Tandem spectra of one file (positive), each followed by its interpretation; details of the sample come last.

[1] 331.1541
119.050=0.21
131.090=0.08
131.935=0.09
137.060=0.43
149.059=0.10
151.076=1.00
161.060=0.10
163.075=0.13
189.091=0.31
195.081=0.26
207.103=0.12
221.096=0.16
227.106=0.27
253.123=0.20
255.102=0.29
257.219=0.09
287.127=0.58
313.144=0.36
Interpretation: Ion formula C19H23O5+; adduct and structure open. (p = 1.00).
Chance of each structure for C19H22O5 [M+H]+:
- Tetrahydrosappanone A Trimethyl Ether, COc1ccc2c(c1)OCC(Cc1ccc(OC)c(OC)c1)C2O, p=0.08
- COc1cc(C2Cc3cc(CCCO)cc(OC)c3O2)ccc1O (in silico), p=0.07
- Fragransol B, COc1cc(C2Oc3c(OC)cc(CCO)cc3C2C)ccc1O, p=0.04
- not listed, p=0.81
Fragment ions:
- 313.144: C19H21O4+
- 255.102: C16H15O3+
- 253.123: C17H17O2+
- 221.096: C16H13O+
- 207.103: C12H15O3+
- 195.081: C14H11O+
- 189.091: C12H13O2+
- 163.075: C10H11O2+
- 161.060: C10H9O2+
- 151.076: C9H11O2+
- 149.059: C9H9O2+
- 137.060: C8H9O2+
- 119.050: C8H7O+

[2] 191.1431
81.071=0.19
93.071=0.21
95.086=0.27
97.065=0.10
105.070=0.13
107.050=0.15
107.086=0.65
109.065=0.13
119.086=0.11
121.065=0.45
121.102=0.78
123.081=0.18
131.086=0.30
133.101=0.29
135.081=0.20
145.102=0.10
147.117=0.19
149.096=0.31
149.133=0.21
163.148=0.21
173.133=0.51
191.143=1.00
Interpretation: Ion formula C13H19O+; adduct and structure open. (p = 1.00).
Fragment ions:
- 191.143: C13H19O+ precursor
- 173.133: C13H17+
- 163.148: C12H19+
- 149.133: C11H17+
- 149.096: C10H13O+
- 147.117: C11H15+
- 145.102: C11H13+
- 135.081: C9H11O+
- 133.101: C10H13+
- 131.086: C10H11+
- 123.081: C8H11O+
- 121.102: C9H13+
- 121.065: C8H9O+
- 119.086: C9H11+
- 109.065: C7H9O+
- 107.086: C8H11+
- 107.050: C7H7O+
- 105.070: C8H9+
- 97.065: C6H9O+
- 95.086: C7H11+
- 93.071: C7H9+
- 81.071: C6H9+

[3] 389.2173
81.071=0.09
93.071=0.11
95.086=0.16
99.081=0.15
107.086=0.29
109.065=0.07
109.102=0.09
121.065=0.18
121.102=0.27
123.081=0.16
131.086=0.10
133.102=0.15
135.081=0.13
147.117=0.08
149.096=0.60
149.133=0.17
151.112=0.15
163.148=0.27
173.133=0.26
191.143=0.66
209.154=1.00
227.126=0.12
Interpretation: Ion C19H33O8+, likely [M+H]+ of C19H32O8; structure open. Likely class: Fatty Acyls. (p = 0.98).
Fragment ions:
- 209.154: C13H21O2+
- 191.143: C13H19O+
- 173.133: C13H17+
- 163.148: C12H19+
- 151.112: C10H15O+
- 149.133: C11H17+
- 149.096: C10H13O+
- 147.117: C11H15+
- 135.081: C9H11O+
- 133.102: C10H13+
- 131.086: C10H11+
- 123.081: C8H11O+
- 121.102: C9H13+
- 121.065: C8H9O+
- 109.102: C8H13+
- 109.065: C7H9O+
- 107.086: C8H11+
- 99.081: C6H11O+
- 95.086: C7H11+
- 93.071: C7H9+
- 81.071: C6H9+

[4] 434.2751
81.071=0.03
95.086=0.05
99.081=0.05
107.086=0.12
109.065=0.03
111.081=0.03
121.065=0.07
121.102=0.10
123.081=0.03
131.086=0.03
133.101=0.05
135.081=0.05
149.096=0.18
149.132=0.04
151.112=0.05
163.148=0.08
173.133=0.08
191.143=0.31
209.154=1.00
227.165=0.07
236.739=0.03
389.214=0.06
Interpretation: Ion C21H40NO8+, likely [M+NH4]+ of C21H36O8; structure open. (p = 0.78).
Fragment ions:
- 227.165: C13H23O3+
- 209.154: C13H21O2+
- 191.143: C13H19O+
- 173.133: C13H17+
- 163.148: C12H19+
- 151.112: C10H15O+
- 149.132: C11H17+
- 149.096: C10H13O+
- 135.081: C9H11O+
- 133.101: C10H13+
- 121.102: C9H13+
- 121.065: C8H9O+
- 107.086: C8H11+
- 99.081: C6H11O+
- 95.086: C7H11+

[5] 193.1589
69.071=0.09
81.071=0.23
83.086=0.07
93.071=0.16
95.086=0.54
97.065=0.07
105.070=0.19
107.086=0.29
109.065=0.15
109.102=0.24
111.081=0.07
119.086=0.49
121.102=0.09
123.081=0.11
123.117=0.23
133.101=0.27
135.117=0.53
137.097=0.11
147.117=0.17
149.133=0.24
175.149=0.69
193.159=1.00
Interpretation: Ion formula C13H21O+; adduct and structure open. Likely class: Prenol lipids. (p = 1.00).
Chance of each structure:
- Ionone, CC(=O)C=CC1C(C)=CCCC1(C)C as [M+H]+, p=0.15
- 4-(6,6-dimethyl-2-bicyclo[3.1.1]hept-2-enyl)butan-2-one, CC(=O)CCC1=CCC2CC1C2(C)C as [M+H]+, p=0.03
- C=C1CCC(O)C(C)(C)C1CCC(C)=O as [M+H-H2O]+, p=0.03
- not listed, p=0.79
Fragment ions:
- 193.159: C13H21O+ precursor
- 175.149: C13H19+
- 149.133: C11H17+
- 147.117: C11H15+
- 137.097: C9H13O+
- 135.117: C10H15+
- 133.101: C10H13+
- 123.117: C9H15+
- 123.081: C8H11O+
- 121.102: C9H13+
- 119.086: C9H11+
- 111.081: C7H11O+
- 109.102: C8H13+
- 109.065: C7H9O+
- 107.086: C8H11+
- 105.070: C8H9+
- 97.065: C6H9O+
- 95.086: C7H11+
- 93.071: C7H9+
- 83.086: C6H11+
- 81.071: C6H9+
- 69.071: C5H9+

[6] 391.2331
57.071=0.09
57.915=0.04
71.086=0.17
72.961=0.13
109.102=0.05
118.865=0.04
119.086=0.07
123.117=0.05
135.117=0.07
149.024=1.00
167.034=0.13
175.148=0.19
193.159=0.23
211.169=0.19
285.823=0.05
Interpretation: Ion formula C19H35O8+; adduct and structure open. Another ion of the same compound would help confirm this. (p = 0.96).
Fragment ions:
- 211.169: C13H23O2+
- 193.159: C13H21O+
- 175.148: C13H19+
- 167.034: C8H7O4+
- 149.024: C8H5O3+
- 135.117: C10H15+
- 123.117: C9H15+
- 119.086: C9H11+
- 109.102: C8H13+
- 71.086: C5H11+
- 57.071: C4H9+

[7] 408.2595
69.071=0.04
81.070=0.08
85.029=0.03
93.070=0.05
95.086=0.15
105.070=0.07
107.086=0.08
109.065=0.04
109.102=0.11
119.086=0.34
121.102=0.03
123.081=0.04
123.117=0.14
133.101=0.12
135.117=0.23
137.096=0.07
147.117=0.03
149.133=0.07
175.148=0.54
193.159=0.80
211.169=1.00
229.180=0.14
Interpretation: Level 3: related to the [M+NH4]+ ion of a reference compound, CC(=O)CCC1=C(C)C(OC2OC(CO)C(O)C(O)C2O)C(O)CC1(C)C, with +H2 (+2.0157 Da). (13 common, 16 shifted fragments) That gives C19H34O8 ([M+NH4]+). The link is tentative.
Fragment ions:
- 229.180: C13H25O3+
- 211.169: C13H23O2+
- 193.159: C13H21O+
- 175.148: C13H19+
- 149.133: C11H17+
- 147.117: C11H15+
- 137.096: C9H13O+
- 135.117: C10H15+
- 133.101: C10H13+
- 123.117: C9H15+
- 123.081: C8H11O+
- 121.102: C9H13+
- 119.086: C9H11+
- 109.102: C8H13+
- 109.065: C7H9O+
- 107.086: C8H11+
- 105.070: C8H9+
- 95.086: C7H11+
- 93.070: C7H9+
- 85.029: C4H5O2+
- 81.070: C6H9+
- 69.071: C5H9+

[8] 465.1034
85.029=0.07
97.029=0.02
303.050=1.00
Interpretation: C21H20O12, seen as [M+H]+. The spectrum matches Hyperoside, O=c1c(OC2OC(CO)C(O)C(O)C2O)c(-c2ccc(O)c(O)c2)oc2cc(O)cc(O)c12 (MSI level 2). Ambiguous: Isoquercitroside (O=c1c(OC2OC(C(O)CO)C(O)C2O)c(-c2ccc(O)c(O)c2)oc2cc(O)cc(O)c12) fits too. Compound class: Flavonoids.
Fragment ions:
- 303.050: C15H11O7+
- 97.029: C5H5O2+
- 85.029: C4H5O2+
